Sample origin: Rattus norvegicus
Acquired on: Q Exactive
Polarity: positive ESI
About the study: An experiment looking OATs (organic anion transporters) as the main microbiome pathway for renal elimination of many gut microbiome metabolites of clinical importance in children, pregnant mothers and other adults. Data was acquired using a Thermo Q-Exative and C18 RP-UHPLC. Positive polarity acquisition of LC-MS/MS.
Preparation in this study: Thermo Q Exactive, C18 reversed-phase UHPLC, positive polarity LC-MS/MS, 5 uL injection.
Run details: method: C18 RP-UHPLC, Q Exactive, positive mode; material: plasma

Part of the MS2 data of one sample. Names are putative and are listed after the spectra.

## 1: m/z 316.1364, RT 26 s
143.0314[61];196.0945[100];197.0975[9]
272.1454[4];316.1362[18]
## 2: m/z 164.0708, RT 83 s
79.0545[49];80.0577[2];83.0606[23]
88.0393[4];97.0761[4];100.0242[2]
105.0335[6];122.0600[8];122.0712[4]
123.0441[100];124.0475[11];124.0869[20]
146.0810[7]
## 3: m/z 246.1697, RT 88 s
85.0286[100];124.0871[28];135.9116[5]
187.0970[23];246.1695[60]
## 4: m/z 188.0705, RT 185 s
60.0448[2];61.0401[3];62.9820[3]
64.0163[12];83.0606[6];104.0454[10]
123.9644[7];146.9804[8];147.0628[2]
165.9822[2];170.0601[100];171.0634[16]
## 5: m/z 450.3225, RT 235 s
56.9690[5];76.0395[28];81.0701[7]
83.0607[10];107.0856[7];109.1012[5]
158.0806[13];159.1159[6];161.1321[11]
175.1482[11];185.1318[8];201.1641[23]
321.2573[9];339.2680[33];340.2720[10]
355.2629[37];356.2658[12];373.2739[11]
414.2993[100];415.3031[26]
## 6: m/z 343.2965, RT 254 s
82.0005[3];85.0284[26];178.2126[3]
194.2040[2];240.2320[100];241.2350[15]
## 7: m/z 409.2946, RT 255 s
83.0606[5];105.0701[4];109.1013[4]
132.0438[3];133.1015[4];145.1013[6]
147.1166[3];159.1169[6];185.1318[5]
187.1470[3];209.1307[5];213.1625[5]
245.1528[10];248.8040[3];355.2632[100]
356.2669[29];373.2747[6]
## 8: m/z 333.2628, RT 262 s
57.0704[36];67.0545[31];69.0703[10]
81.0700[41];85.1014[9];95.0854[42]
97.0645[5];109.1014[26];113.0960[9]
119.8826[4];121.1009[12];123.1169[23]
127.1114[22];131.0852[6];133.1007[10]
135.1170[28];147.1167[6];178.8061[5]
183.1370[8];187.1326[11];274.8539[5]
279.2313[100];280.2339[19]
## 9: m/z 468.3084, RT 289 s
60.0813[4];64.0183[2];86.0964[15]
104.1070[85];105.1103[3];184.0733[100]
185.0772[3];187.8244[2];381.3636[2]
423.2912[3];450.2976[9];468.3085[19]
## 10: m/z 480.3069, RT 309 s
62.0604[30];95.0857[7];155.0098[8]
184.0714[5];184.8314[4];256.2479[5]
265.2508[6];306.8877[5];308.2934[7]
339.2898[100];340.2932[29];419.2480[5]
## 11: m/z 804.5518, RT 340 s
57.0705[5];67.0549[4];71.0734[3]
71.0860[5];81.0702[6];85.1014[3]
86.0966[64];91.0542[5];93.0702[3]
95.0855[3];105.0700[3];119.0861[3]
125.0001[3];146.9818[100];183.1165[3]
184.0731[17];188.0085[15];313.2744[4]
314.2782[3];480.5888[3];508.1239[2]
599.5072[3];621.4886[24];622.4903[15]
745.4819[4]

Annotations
1 (316.1364): C12H23NNaO7+; most likely C12H23NO7 as [M+Na]+. No structure assigned.
Structure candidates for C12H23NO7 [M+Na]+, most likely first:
CC(C)CC(NC(C=O)C(O)C(O)C(O)CO)C(=O)O, p=0.19
CCC(C)C(NC(C=O)C(O)C(O)C(O)CO)C(=O)O (in silico), p=0.10
none of these, p=0.71
Assigned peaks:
143.0314 = C4H8NaO4+ loss of C8H15NO3
196.0945 = C8H15NNaO3+ loss of C4H8O4
316.1362 = precursor
2 (164.0708): Ion formula C9H10NO2+; adduct and structure open. Confidence 0.98.
Assigned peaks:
79.0545 = C6H7+ loss of C3H3NO2
105.0335 = C7H5O+ loss of C2H5NO
122.0600 = C7H8NO+ loss of C2H2O
123.0441 = C7H7O2+ loss of C2H3N
3 (246.1697): Ion formula C12H24NO4+; adduct and structure open.
Assigned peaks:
85.0286 = C4H5O2+ loss of C8H19NO2
187.0970 = C9H15O4+ loss of C3H9N
246.1695 = precursor
4 (188.0705): Ion formula C11H10NO2+; adduct and structure open.
Assigned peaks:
170.0601 = C11H8NO+ loss of H2O
5 (450.3225): Glycoursodeoxycholic acid, CC(CCC(=O)NCC(=O)O)C1CCC2C3C(O)CC4CC(O)CCC4(C)C3CCC12C or a close isomer (C26H43NO5, [M+H]+). Class: Steroids and steroid derivatives. Confidence 0.92.
Structure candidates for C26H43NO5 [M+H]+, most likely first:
glycodeoxycholic acid, CC(CCC(=O)NCC(=O)O)C1CCC2C3CCC4CC(O)CCC4(C)C3CC(O)C12C, p=0.30
Glycoursodeoxycholic acid, CC(CCC(=O)NCC(=O)O)C1CCC2C3C(O)CC4CC(O)CCC4(C)C3CCC12C, p=0.11
none of these, p=0.59
Assigned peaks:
76.0395 = C2H6NO2+
81.0701 = C6H9+
107.0856 = C8H11+
109.1012 = C8H13+
158.0806 = C7H12NO3+
161.1321 = C12H17+
175.1482 = C13H19+
185.1318 = C14H17+
201.1641 = C15H21+
321.2573 = C24H33+ loss of C2H11NO5
339.2680 = C24H35O+ loss of C2H9NO4
355.2629 = C24H35O2+ loss of C2H9NO3
373.2739 = C24H37O3+ loss of C2H7NO2
414.2993 = C26H40NO3+ loss of 2 H2O
6 (343.2965): Lauramidopropyl betaine, CCCCCCCCCCCC(=O)NCCC[N+](C)(C)CC(=O)[O-] or a close isomer (C19H39N2O3, [M]+). Class: Carboxylic acids and derivatives.
Structure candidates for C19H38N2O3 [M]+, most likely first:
Lauramidopropyl betaine, CCCCCCCCCCCC(=O)NCCC[N+](C)(C)CC(=O)[O-], p=0.97
none of these, p=0.03
Assigned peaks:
85.0284 = C4H5O2+
240.2320 = C15H30NO+ loss of C4H9NO2
7 (409.2946): [M+H]+ of C24H40O5. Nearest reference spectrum cholic acid, CC(CCC(=O)O)C1CCC2C3C(O)CC4CC(O)CCC4(C)C3CC(O)C12C; the fit is partial, so an isomer is as likely. Compound class: Lipids and lipid-like molecules / Steroids and steroid derivatives.
Assigned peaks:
105.0701 = C8H9+
109.1013 = C8H13+
133.1015 = C10H13+
145.1013 = C11H13+
147.1166 = C11H15+
159.1169 = C12H15+
185.1318 = C14H17+
355.2632 = C24H35O2+ loss of 3 H2O
373.2747 = C24H37O3+ loss of 2 H2O
8 (333.2628): Ion formula C18H37O5+; adduct and structure open. Class: Fatty Acyls. Confidence 1.00.
Assigned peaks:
57.0704 = C4H9+
67.0545 = C5H7+
69.0703 = C5H9+
81.0700 = C6H9+
85.1014 = C6H13+
95.0854 = C7H11+
97.0645 = C6H9O+
109.1014 = C8H13+
113.0960 = C7H13O+
121.1009 = C9H13+
123.1169 = C9H15+
127.1114 = C8H15O+
131.0852 = C10H11+
133.1007 = C10H13+
135.1170 = C10H15+ loss of C8H22O5
147.1167 = C11H15+ loss of C7H22O5
183.1370 = C11H19O2+ loss of C7H18O3
187.1326 = C10H19O3+ loss of C8H18O2
279.2313 = C18H31O2+ loss of 3 H2O
9 (468.3084): lysophosphatidylcholine; LPC 14:0; C22H46NO7P; [M+H]+.
Assigned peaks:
86.0964 = C5H12N+
104.1070 = C5H14NO+
184.0733 = C5H15NO4P+
450.2976 = C22H45NO6P+ loss of H2O
468.3085 = precursor
10 (480.3069): Ion formula C23H47NO7P+; adduct and structure open. Class: Glycerophospholipids. Confidence 1.00.
Assigned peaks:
62.0604 = C2H8NO+
95.0857 = C7H11+
155.0098 = C3H8O5P+
339.2898 = C21H39O3+ loss of C2H8NO4P
11 (804.5518): C44H80NNaO8P+; most likely C44H80NO8P as [M+Na]+. No structure assigned. Class: Glycerophospholipids.
Assigned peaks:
57.0705 = C4H9+
67.0549 = C5H7+
71.0860 = C5H11+
81.0702 = C6H9+
86.0966 = C5H12N+
91.0542 = C7H7+
146.9818 = C2H5NaO4P+
188.0085 = C4H8NNaO4P+
313.2744 = C19H37O3+
621.4886 = C41H65O4+ loss of C3H15NNaO4P
